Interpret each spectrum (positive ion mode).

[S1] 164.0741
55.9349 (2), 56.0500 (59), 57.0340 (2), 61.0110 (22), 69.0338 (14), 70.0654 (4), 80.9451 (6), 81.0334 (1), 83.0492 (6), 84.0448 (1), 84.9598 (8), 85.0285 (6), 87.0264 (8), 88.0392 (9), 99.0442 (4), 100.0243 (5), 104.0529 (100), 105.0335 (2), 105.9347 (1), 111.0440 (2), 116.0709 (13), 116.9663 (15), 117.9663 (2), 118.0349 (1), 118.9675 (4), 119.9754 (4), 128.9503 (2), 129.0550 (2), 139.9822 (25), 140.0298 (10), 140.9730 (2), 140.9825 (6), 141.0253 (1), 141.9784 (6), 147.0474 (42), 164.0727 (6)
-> The ion is C6H14NO2S+. Likely class: Carboxylic acids and derivatives. Confidence 1.00. RT = 0.5 min.
Assigned peaks: 164.0727 C6H14NO2S+ (precursor); 147.0474 C6H11O2S+ (NH3 lost); 116.0709 C5H10NO2+ (CH4S lost); 104.0529 C4H10NS+ (C2H4O2 lost); 88.0392 C3H6NO2+ (C3H8S lost); 87.0264 C4H7S+ (C2H7NO2 lost); 85.0285 C4H5O2+ (C2H9NS lost); 83.0492 C5H7O+ (CH7NOS lost); 70.0654 C4H8N+ (C2H6O2S lost); 69.0338 C4H5O+ (C2H9NOS lost); 61.0110 C2H5S+ (C4H9NO2 lost); 56.0500 C3H6N+ (C3H8O2S lost)

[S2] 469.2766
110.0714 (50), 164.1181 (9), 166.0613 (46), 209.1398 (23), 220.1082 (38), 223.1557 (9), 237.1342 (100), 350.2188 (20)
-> Ion C21H37N6O6+, likely [M+H]+ of C21H36N6O6; structure open. Confidence 0.99. RT = 0.7 min.
Structure candidates for C21H36N6O6 [M+H]+, most likely first: CCC(C)C(NC(=O)C(Cc1cnc[nH]1)NC(=O)C(N)C(C)C)C(=O)NC(C(=O)O)C(C)O (in silico) 0.11; CC(C)CC(NC(=O)C(Cc1cnc[nH]1)NC(=O)C(N)C(C)C)C(=O)NC(C(=O)O)C(C)O (in silico) 0.05; other 0.84
Assigned peaks: 350.2188 C17H28N5O3+ (C4H9NO3 lost); 223.1557 C11H19N4O+; 220.1082 C11H14N3O2+; 209.1398 C10H17N4O+; 166.0613 C7H8N3O2+; 164.1181 C9H14N3+; 110.0714 C5H8N3+

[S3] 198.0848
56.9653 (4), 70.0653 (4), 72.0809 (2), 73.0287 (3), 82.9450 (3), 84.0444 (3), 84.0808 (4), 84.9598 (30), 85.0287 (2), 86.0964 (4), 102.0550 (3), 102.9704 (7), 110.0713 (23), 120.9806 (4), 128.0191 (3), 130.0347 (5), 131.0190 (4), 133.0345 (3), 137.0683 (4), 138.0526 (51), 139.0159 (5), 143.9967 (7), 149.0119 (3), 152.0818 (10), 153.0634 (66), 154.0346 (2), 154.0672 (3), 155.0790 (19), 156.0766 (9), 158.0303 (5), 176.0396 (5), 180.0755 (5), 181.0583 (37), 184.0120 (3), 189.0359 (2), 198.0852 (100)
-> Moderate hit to Citrulline, NC(=O)NCCCC(N)C(=O)O; C6H13N3O3 as [M+Na]+. The formula is firmer than the structure. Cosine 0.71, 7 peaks. RT = 0.3 min.
Assigned peaks: 198.0852 C6H13N3NaO3+ (precursor); 181.0583 C6H10N2NaO3+ (NH3 lost); 155.0790 C5H12N2NaO2+ (HNCO lost); 153.0634 C5H10N2NaO2+ (CH3NO lost); 138.0526 C5H9NNaO2+ (CH4N2O lost); 137.0683 C5H10N2NaO+ (CH3NO2 lost)

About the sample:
Species: Mus musculus
Instrument: Q Exactive
Preparation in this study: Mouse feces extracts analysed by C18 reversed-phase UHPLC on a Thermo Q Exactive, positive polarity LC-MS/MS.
Medium: high-fat diet
Genotype: Fpr1 knockout
Material: feces
Project: SEED - Fpr1
Repository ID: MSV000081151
